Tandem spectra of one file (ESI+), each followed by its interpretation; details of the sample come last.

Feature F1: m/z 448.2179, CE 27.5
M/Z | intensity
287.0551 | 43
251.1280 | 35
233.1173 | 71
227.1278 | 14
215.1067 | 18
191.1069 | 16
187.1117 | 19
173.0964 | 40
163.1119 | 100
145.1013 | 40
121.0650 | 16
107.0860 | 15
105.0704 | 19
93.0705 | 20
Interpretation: Ion C20H34NO10+, likely [M+NH4]+ of C20H30O10; structure open. Estimated probability 0.96.
Structure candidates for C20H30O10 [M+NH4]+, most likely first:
  CC(C=CC(=O)O)=CC=CCC(OC1OC(CO)C(O)C(O)C1O)C(C)CC(=O)O, p=0.41
  something else, p=0.59
Peaks:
  251.1280 C14H19O4+
  233.1173 C14H17O3+
  227.1278 C12H19O4+
  215.1067 C14H15O2+
  191.1069 C12H15O2+
  187.1117 C13H15O+
  173.0964 C12H13O+
  163.1119 C11H15O+
  145.1013 C11H13+
  121.0650 C8H9O+
  107.0860 C8H11+
  105.0704 C8H9+
  93.0705 C7H9+

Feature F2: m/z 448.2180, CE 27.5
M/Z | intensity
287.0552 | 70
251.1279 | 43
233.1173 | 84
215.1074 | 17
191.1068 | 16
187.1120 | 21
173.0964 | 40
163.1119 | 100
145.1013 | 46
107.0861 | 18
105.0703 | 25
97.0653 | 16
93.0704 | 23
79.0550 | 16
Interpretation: Ion C20H34NO10+, likely [M+NH4]+ of C20H30O10; structure open. Estimated probability 0.95.
Structure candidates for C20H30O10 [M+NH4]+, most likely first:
  CC(C=CC(=O)O)=CC=CCC(OC1OC(CO)C(O)C(O)C1O)C(C)CC(=O)O, p=0.41
  something else, p=0.59
Peaks:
  251.1279 C14H19O4+
  233.1173 C14H17O3+
  215.1074 C14H15O2+
  191.1068 C12H15O2+
  187.1120 C13H15O+
  173.0964 C12H13O+
  163.1119 C11H15O+
  145.1013 C11H13+
  107.0861 C8H11+
  105.0703 C8H9+
  97.0653 C6H9O+
  93.0704 C7H9+
  79.0550 C6H7+

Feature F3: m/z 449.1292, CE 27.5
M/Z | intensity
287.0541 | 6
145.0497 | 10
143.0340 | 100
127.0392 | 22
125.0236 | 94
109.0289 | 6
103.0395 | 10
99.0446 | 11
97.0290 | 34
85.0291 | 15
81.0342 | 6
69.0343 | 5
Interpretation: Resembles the [M+H]+ spectrum of Licoagroside B (Cc1occc(=O)c1OC1OC(COC(=O)CC(C)(O)CC(=O)O)C(O)C(O)C1O, m/z 433.1341); the precursor differs by +O. (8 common, 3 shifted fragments) That gives C18H24O13 ([M+H]+). Treat the relationship as a lead only. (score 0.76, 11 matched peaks).
Peaks:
  145.0497 C6H9O4+
  143.0340 C6H7O4+
  127.0392 C6H7O3+
  125.0236 C6H5O3+
  109.0289 C6H5O2+
  103.0395 C4H7O3+
  99.0446 C5H7O2+
  97.0290 C5H5O2+
  85.0291 C4H5O2+
  81.0342 C5H5O+
  69.0343 C4H5O+

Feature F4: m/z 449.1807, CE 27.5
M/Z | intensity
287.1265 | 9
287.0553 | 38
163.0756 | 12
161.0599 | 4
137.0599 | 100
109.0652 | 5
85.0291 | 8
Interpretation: Ion C23H29O9+, likely [M+H]+ of C23H28O9; structure open. Estimated probability 0.94.
Peaks:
  287.0553 C15H11O6+
  163.0756 C10H11O2+
  137.0599 C8H9O2+
  109.0652 C7H9O+
  85.0291 C4H5O2+

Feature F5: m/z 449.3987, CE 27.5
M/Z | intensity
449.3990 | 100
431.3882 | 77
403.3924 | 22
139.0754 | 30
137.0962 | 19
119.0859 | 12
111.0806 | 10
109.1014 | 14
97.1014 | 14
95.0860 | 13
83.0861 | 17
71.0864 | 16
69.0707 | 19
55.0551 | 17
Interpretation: Composition C29H53O3+; not identified further. Estimated probability 0.91.
Peaks:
  449.3990 C29H53O3+ precursor
  431.3882 C29H51O2+
  139.0754 C8H11O2+
  137.0962 C9H13O+
  119.0859 C9H11+
  111.0806 C7H11O+
  109.1014 C8H13+
  97.1014 C7H13+
  95.0860 C7H11+
  83.0861 C6H11+
  71.0864 C5H11+
  69.0707 C5H9+
  55.0551 C4H7+

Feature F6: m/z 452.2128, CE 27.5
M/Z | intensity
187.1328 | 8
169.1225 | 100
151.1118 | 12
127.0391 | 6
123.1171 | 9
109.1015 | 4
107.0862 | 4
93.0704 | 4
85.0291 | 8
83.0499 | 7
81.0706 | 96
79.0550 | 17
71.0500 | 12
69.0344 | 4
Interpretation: Ion C19H34NO11+, likely [M+NH4]+ of C19H30O11; structure open. Estimated probability 0.98.
Peaks:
  187.1328 C10H19O3+
  169.1225 C10H17O2+
  151.1118 C10H15O+
  127.0391 C6H7O3+
  123.1171 C9H15+
  109.1015 C8H13+
  107.0862 C8H11+
  85.0291 C4H5O2+
  83.0499 C5H7O+
  81.0706 C6H9+
  79.0550 C6H7+
  71.0500 C4H7O+
  69.0344 C4H5O+

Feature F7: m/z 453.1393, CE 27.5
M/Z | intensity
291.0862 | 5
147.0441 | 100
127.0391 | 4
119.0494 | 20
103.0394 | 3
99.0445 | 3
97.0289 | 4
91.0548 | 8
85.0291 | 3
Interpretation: Composition C21H25O11+; not identified further. Estimated probability 0.98.
Peaks:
  291.0862 C15H15O6+
  147.0441 C9H7O2+
  127.0391 C6H7O3+
  119.0494 C8H7O+
  97.0289 C5H5O2+
  91.0548 C7H7+

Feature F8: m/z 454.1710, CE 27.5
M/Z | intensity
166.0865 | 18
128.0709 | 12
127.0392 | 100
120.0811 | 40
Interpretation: Formula only (level 4): ion C21H28NO10+; adduct uncertain.
Peaks:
  166.0865 C9H12NO2+
  127.0392 C6H7O3+

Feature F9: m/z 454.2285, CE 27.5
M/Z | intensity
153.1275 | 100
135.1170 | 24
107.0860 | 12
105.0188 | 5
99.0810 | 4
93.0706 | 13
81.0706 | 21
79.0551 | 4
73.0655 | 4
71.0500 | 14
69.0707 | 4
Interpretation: Ion C19H36NO11+, likely [M+NH4]+ of C19H32O11; structure open. Estimated probability 0.99.
Peaks:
  153.1275 C10H17O+
  135.1170 C10H15+
  107.0860 C8H11+
  105.0188 C3H5O4+
  99.0810 C6H11O+
  93.0706 C7H9+
  81.0706 C6H9+
  79.0551 C6H7+
  71.0500 C4H7O+

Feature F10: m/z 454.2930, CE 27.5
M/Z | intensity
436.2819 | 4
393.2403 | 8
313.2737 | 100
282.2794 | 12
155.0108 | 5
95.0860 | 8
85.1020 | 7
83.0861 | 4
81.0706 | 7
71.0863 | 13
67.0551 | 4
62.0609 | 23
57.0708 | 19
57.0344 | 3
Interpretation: Fragments are those of a lysophosphatidylethanolamine. Mass fits LPE 16:0, C21H44NO7P, as [M+H]+.
Peaks:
  436.2819 C21H43NO6P+
  393.2403 C19H38O6P+
  313.2737 C19H37O3+
  282.2794 C18H36NO+
  155.0108 C3H8O5P+
  95.0860 C7H11+
  85.1020 C6H13+
  83.0861 C6H11+
  81.0706 C6H9+
  71.0863 C5H11+
  67.0551 C5H7+
  62.0609 C2H8NO+
  57.0708 C4H9+

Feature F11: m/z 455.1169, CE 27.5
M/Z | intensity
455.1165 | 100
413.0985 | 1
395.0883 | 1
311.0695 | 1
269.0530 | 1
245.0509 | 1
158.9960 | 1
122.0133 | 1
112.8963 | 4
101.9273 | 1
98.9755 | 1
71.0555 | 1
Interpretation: No confident match or formula.

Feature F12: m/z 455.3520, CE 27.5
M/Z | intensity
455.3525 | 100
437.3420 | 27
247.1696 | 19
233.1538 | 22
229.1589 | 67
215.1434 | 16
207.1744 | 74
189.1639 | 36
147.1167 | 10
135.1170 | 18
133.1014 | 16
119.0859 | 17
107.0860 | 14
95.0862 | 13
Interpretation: Composition C30H47O3+; not identified further. Likely class: Prenol lipids. Estimated probability 1.00.
Peaks:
  455.3525 C30H47O3+ precursor
  437.3420 C30H45O2+
  247.1696 C16H23O2+
  233.1538 C15H21O2+
  229.1589 C16H21O+
  215.1434 C15H19O+
  207.1744 C14H23O+
  189.1639 C14H21+
  147.1167 C11H15+
  135.1170 C10H15+
  133.1014 C10H13+
  119.0859 C9H11+
  107.0860 C8H11+
  95.0862 C7H11+

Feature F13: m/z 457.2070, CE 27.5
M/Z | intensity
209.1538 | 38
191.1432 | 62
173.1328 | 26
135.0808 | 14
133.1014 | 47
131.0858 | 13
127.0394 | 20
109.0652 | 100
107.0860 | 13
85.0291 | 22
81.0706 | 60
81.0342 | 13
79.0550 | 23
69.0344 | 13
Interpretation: Ion C22H33O10+, likely [M+H]+ of C22H32O10; structure open. Estimated probability 0.90.
Structure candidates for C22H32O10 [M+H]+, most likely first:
  CC1=CC(=O)CC(C)(C)C1C=CC(C)OC1OC(COC(=O)CC(=O)O)C(O)C(O)C1O (in silico), p=0.08
  CC(=O)C=CC1=C(C)CC(OC2OC(COC(=O)CC(=O)O)C(O)C(O)C2O)CC1(C)C (in silico), p=0.04
  something else, p=0.88
Peaks:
  209.1538 C13H21O2+
  191.1432 C13H19O+
  173.1328 C13H17+
  135.0808 C9H11O+
  133.1014 C10H13+
  131.0858 C10H11+
  127.0394 C6H7O3+
  109.0652 C7H9O+
  107.0860 C8H11+
  85.0291 C4H5O2+
  81.0706 C6H9+
  81.0342 C5H5O+
  79.0550 C6H7+
  69.0344 C4H5O+

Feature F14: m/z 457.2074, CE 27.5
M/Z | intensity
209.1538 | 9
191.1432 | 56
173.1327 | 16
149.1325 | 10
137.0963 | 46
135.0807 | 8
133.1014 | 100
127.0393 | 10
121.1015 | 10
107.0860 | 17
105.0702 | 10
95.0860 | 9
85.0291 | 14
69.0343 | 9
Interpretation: Composition C22H33O10+; not identified further. Likely class: Fatty Acyls. Estimated probability 1.00.
Peaks:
  209.1538 C13H21O2+
  191.1432 C13H19O+
  173.1327 C13H17+
  149.1325 C11H17+
  137.0963 C9H13O+
  135.0807 C9H11O+
  133.1014 C10H13+
  127.0393 C6H7O3+
  121.1015 C9H13+
  107.0860 C8H11+
  105.0702 C8H9+
  95.0860 C7H11+
  85.0291 C4H5O2+
  69.0343 C4H5O+

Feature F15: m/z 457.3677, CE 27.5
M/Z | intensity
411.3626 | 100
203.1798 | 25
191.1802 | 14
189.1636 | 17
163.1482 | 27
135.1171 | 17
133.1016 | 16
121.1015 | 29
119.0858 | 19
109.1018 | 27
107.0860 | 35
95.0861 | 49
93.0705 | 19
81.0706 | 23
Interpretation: Ion C30H49O3+, likely [M+H]+ of C30H48O3; structure open. Likely class: Prenol lipids. Estimated probability 0.96.
Structure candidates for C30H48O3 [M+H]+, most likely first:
  Oleanolic acid, CC1(C)CCC2(C(=O)O)CCC3(C)C(=CCC4C5(C)CCC(O)C(C)(C)C5CCC43C)C2C1, p=0.30
  Ursolic acid, CC1CCC2(C(=O)O)CCC3(C)C(=CCC4C5(C)CCC(O)C(C)(C)C5CCC43C)C2C1C, p=0.15
  CC(C)=C1CCC2(C(=O)O)CCC3(C)C(CCC4C5(C)CCC(O)C(C)(C)C5CCC43C)C12, p=0.08
  28-oxoallobetulin, CC1(C)CCC23CCC4(C)C(CCC5C6(C)CCC(O)C(C)(C)C6CCC54C)C2C1OC3=O, p=0.04
  Maprounic acid, CC1(C)CCC2(C(=O)O)CC=C3C(C)(CCC4C3(C)CCC3C(C)(C)C(O)CCC43C)C2C1, p=0.03
  something else, p=0.40
Peaks:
  411.3626 C29H47O+
  203.1798 C15H23+
  191.1802 C14H23+
  189.1636 C14H21+
  163.1482 C12H19+
  135.1171 C10H15+
  133.1016 C10H13+
  121.1015 C9H13+
  119.0858 C9H11+
  109.1018 C8H13+
  107.0860 C8H11+
  95.0861 C7H11+
  93.0705 C7H9+
  81.0706 C6H9+

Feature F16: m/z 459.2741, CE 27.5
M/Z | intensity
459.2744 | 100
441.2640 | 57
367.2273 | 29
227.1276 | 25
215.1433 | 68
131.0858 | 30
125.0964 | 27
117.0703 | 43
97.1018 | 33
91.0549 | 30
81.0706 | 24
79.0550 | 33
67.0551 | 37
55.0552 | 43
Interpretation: Composition C27H39O6+; not identified further. Estimated probability 0.95.
Peaks:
  459.2744 C27H39O6+ precursor
  441.2640 C27H37O5+
  367.2273 C24H31O3+
  227.1276 C12H19O4+
  215.1433 C15H19O+
  131.0858 C10H11+
  125.0964 C8H13O+
  117.0703 C9H9+
  97.1018 C7H13+
  91.0549 C7H7+
  81.0706 C6H9+
  79.0550 C6H7+
  67.0551 C5H7+
  55.0552 C4H7+

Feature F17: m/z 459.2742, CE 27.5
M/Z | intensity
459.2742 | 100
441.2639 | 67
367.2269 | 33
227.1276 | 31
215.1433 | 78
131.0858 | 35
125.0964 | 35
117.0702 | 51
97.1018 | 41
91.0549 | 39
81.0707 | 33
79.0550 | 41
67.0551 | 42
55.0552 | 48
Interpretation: Composition C27H39O6+; not identified further. Estimated probability 0.95.
Peaks:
  459.2742 C27H39O6+ precursor
  441.2639 C27H37O5+
  367.2269 C24H31O3+
  227.1276 C12H19O4+
  215.1433 C15H19O+
  131.0858 C10H11+
  125.0964 C8H13O+
  117.0702 C9H9+
  97.1018 C7H13+
  91.0549 C7H7+
  81.0707 C6H9+
  79.0550 C6H7+
  67.0551 C5H7+
  55.0552 C4H7+

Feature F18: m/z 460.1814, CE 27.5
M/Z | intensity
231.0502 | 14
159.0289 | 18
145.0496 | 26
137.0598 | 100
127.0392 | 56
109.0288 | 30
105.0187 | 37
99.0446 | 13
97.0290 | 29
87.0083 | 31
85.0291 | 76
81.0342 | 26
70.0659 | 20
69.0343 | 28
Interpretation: Composition C20H30NO11+; not identified further. Estimated probability 1.00.
Peaks:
  231.0502 C9H11O7+
  159.0289 C6H7O5+
  145.0496 C6H9O4+
  137.0598 C8H9O2+
  127.0392 C6H7O3+
  109.0288 C6H5O2+
  105.0187 C3H5O4+
  99.0446 C5H7O2+
  97.0290 C5H5O2+
  87.0083 C3H3O3+
  85.0291 C4H5O2+
  81.0342 C5H5O+
  69.0343 C4H5O+

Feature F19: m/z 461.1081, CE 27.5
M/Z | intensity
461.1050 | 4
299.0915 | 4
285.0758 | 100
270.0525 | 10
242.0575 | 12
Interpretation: Composition C22H21O11+; not identified further. Estimated probability 1.00.
Peaks:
  461.1050 C22H21O11+ precursor
  285.0758 C16H13O5+
  270.0525 C15H10O5+•
  242.0575 C14H10O4+•

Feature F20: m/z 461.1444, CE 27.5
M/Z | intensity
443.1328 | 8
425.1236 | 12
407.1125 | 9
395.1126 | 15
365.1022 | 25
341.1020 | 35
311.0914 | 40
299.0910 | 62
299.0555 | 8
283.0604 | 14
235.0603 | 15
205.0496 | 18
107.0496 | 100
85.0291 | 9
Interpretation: Ion C23H25O10+, likely [M+H]+ of C23H24O10; structure open. Estimated probability 0.95.
Peaks:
  425.1236 C23H21O8+
  407.1125 C23H19O7+
  395.1126 C22H19O7+
  365.1022 C21H17O6+
  341.1020 C19H17O6+
  311.0914 C18H15O5+
  299.0910 C17H15O5+
  299.0555 C16H11O6+
  283.0604 C16H11O5+
  235.0603 C12H11O5+
  205.0496 C11H9O4+
  107.0496 C7H7O+
  85.0291 C4H5O2+

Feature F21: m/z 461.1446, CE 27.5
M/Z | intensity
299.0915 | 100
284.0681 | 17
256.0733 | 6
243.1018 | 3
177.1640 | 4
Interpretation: Ion C23H25O10+, likely [M+H]+ of C23H24O10; structure open. Likely class: Isoflavonoids. Estimated probability 0.94.
Structure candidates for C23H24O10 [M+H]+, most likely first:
  6,4'-Dimethoxyisoflavone-7-glucoside, COc1ccc(-c2coc3cc(OC4OC(CO)C(O)C(O)C4O)c(OC)cc3c2=O)cc1, p=0.10
  something else, p=0.90
Peaks:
  299.0915 C17H15O5+
  284.0681 C16H12O5+•

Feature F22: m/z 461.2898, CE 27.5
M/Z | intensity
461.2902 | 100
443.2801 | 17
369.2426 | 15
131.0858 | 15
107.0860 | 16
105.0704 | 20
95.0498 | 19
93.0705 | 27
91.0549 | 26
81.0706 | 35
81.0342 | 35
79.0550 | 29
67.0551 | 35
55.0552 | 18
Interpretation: Composition C27H41O6+; not identified further. Estimated probability 0.97.
Peaks:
  461.2902 C27H41O6+ precursor
  443.2801 C27H39O5+
  369.2426 C24H33O3+
  131.0858 C10H11+
  107.0860 C8H11+
  105.0704 C8H9+
  95.0498 C6H7O+
  93.0705 C7H9+
  91.0549 C7H7+
  81.0706 C6H9+
  81.0342 C5H5O+
  79.0550 C6H7+
  67.0551 C5H7+
  55.0552 C4H7+

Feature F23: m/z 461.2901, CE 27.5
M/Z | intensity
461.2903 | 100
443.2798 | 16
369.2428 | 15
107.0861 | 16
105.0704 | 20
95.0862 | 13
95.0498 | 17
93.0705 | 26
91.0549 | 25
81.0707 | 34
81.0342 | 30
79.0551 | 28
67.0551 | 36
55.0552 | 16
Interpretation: Composition C27H41O6+; not identified further. Estimated probability 0.97.
Peaks:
  461.2903 C27H41O6+ precursor
  443.2798 C27H39O5+
  369.2428 C24H33O3+
  107.0861 C8H11+
  105.0704 C8H9+
  95.0862 C7H11+
  95.0498 C6H7O+
  93.0705 C7H9+
  91.0549 C7H7+
  81.0707 C6H9+
  81.0342 C5H5O+
  79.0551 C6H7+
  67.0551 C5H7+
  55.0552 C4H7+

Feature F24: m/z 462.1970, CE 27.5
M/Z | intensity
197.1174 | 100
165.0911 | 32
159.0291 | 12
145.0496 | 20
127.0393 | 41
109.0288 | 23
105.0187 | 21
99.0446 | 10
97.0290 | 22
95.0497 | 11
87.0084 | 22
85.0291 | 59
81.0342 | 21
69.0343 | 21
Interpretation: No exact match. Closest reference: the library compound, Cc1cc(OC2OC(COC(=O)CC(=O)O)C(O)C(O)C2O)c(C(C)C)cc1O ([M+NH4]+ 432.1864), shifted by +30.0106 (+CH2O). (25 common, 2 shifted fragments) Ion C20H32NO11+, neutral C20H28O11. The scaffold is a hypothesis.
Peaks:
  159.0291 C6H7O5+
  145.0496 C6H9O4+
  127.0393 C6H7O3+
  109.0288 C6H5O2+
  105.0187 C3H5O4+
  99.0446 C5H7O2+
  97.0290 C5H5O2+
  87.0084 C3H3O3+
  85.0291 C4H5O2+
  81.0342 C5H5O+
  69.0343 C4H5O+

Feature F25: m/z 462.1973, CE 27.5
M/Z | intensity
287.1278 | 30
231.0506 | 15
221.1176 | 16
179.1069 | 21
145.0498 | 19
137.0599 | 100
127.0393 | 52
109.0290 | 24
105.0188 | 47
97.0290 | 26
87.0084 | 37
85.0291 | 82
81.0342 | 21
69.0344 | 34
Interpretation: Ion C20H32NO11+, likely [M+NH4]+ of C20H28O11; structure open. Estimated probability 0.99.
Peaks:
  287.1278 C17H19O4+
  231.0506 C9H11O7+
  221.1176 C13H17O3+
  179.1069 C11H15O2+
  145.0498 C6H9O4+
  137.0599 C8H9O2+
  127.0393 C6H7O3+
  109.0290 C6H5O2+
  105.0188 C3H5O4+
  97.0290 C5H5O2+
  87.0084 C3H3O3+
  85.0291 C4H5O2+
  81.0342 C5H5O+
  69.0344 C4H5O+

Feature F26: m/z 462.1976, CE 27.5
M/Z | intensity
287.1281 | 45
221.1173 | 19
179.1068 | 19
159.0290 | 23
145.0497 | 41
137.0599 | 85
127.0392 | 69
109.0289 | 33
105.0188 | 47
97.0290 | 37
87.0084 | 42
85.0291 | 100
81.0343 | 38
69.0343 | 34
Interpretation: Composition C20H32NO11+; not identified further. Estimated probability 1.00.
Peaks:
  287.1281 C17H19O4+
  221.1173 C13H17O3+
  179.1068 C11H15O2+
  159.0290 C6H7O5+
  145.0497 C6H9O4+
  137.0599 C8H9O2+
  127.0392 C6H7O3+
  109.0289 C6H5O2+
  105.0188 C3H5O4+
  97.0290 C5H5O2+
  87.0084 C3H3O3+
  85.0291 C4H5O2+
  81.0343 C5H5O+
  69.0343 C4H5O+

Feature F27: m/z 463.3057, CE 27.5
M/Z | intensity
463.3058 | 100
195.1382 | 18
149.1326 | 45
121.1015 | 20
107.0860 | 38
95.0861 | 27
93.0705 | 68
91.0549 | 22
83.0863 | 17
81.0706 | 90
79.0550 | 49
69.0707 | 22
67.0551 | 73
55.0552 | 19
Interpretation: Composition C27H43O6+; not identified further. Estimated probability 0.95.
Peaks:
  463.3058 C27H43O6+ precursor
  195.1382 C12H19O2+
  149.1326 C11H17+
  121.1015 C9H13+
  107.0860 C8H11+
  95.0861 C7H11+
  93.0705 C7H9+
  91.0549 C7H7+
  83.0863 C6H11+
  81.0706 C6H9+
  79.0550 C6H7+
  69.0707 C5H9+
  67.0551 C5H7+
  55.0552 C4H7+

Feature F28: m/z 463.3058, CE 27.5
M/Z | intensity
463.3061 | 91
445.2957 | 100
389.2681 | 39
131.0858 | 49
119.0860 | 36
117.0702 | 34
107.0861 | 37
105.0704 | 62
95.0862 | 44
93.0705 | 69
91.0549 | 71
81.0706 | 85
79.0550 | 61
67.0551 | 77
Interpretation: Composition C27H43O6+; not identified further. Estimated probability 0.93.
Peaks:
  463.3061 C27H43O6+ precursor
  445.2957 C27H41O5+
  389.2681 C24H37O4+
  131.0858 C10H11+
  119.0860 C9H11+
  117.0702 C9H9+
  107.0861 C8H11+
  105.0704 C8H9+
  95.0862 C7H11+
  93.0705 C7H9+
  91.0549 C7H7+
  81.0706 C6H9+
  79.0550 C6H7+
  67.0551 C5H7+

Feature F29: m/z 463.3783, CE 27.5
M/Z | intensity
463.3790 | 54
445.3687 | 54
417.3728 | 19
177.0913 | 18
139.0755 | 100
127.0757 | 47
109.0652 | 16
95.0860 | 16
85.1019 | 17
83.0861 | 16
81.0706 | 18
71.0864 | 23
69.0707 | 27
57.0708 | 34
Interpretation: Composition C29H51O4+; not identified further. Estimated probability 0.98.
Peaks:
  463.3790 C29H51O4+ precursor
  445.3687 C29H49O3+
  417.3728 C28H49O2+
  177.0913 C11H13O2+
  139.0755 C8H11O2+
  127.0757 C7H11O2+
  109.0652 C7H9O+
  95.0860 C7H11+
  85.1019 C6H13+
  83.0861 C6H11+
  81.0706 C6H9+
  71.0864 C5H11+
  69.0707 C5H9+
  57.0708 C4H9+

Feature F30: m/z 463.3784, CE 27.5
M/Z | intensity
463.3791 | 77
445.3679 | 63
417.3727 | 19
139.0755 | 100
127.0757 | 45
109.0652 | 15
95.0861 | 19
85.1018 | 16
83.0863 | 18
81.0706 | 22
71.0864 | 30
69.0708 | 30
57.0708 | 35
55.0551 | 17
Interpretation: Composition C29H51O4+; not identified further. Estimated probability 0.98.
Peaks:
  463.3791 C29H51O4+ precursor
  445.3679 C29H49O3+
  417.3727 C28H49O2+
  139.0755 C8H11O2+
  127.0757 C7H11O2+
  109.0652 C7H9O+
  95.0861 C7H11+
  85.1018 C6H13+
  83.0863 C6H11+
  81.0706 C6H9+
  71.0864 C5H11+
  69.0708 C5H9+
  57.0708 C4H9+
  55.0551 C4H7+

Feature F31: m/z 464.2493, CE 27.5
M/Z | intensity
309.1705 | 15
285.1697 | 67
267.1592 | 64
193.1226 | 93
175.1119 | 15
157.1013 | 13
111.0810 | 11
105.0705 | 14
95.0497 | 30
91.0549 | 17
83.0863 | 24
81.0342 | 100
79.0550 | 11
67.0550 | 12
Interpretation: Ion C21H38NO10+, likely [M+NH4]+ of C21H34O10; structure open. Estimated probability 0.99.
Peaks:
  285.1697 C15H25O5+
  267.1592 C15H23O4+
  193.1226 C12H17O2+
  175.1119 C12H15O+
  157.1013 C12H13+
  111.0810 C7H11O+
  105.0705 C8H9+
  95.0497 C6H7O+
  91.0549 C7H7+
  83.0863 C6H11+
  81.0342 C5H5O+
  79.0550 C6H7+
  67.0550 C5H7+

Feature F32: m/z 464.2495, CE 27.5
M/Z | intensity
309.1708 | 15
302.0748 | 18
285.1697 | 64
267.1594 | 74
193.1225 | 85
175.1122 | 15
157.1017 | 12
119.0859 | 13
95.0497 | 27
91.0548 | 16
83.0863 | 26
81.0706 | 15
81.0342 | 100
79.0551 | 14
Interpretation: Ion C21H38NO10+, likely [M+NH4]+ of C21H34O10; structure open. Estimated probability 0.99.
Peaks:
  285.1697 C15H25O5+
  267.1594 C15H23O4+
  193.1225 C12H17O2+
  175.1122 C12H15O+
  157.1017 C12H13+
  119.0859 C9H11+
  95.0497 C6H7O+
  91.0548 C7H7+
  83.0863 C6H11+
  81.0706 C6H9+
  81.0342 C5H5O+
  79.0551 C6H7+

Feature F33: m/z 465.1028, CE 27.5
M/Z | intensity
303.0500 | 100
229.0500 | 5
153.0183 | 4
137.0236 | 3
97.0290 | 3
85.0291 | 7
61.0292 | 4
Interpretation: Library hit: Hyperoside; C21H20O12; [M+H]+; O=c1c(OC2OC(CO)C(O)C(O)C2O)c(-c2ccc(O)c(O)c2)oc2cc(O)cc(O)c12. The isomer Isoquercitroside (O=c1c(OC2OC(C(O)CO)C(O)C2O)c(-c2ccc(O)c(O)c2)oc2cc(O)cc(O)c12) fits about as well.
Peaks:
  303.0500 C15H11O7+
  229.0500 C13H9O4+
  153.0183 C7H5O4+
  137.0236 C7H5O3+
  97.0290 C5H5O2+
  85.0291 C4H5O2+
  61.0292 C2H5O2+

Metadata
Study organism: Robinia pseudoacacia
MS platform: Q Exactive
Project: Reference metabolome of Robinia pseudoacacia, several tissues, redundant spectra removed
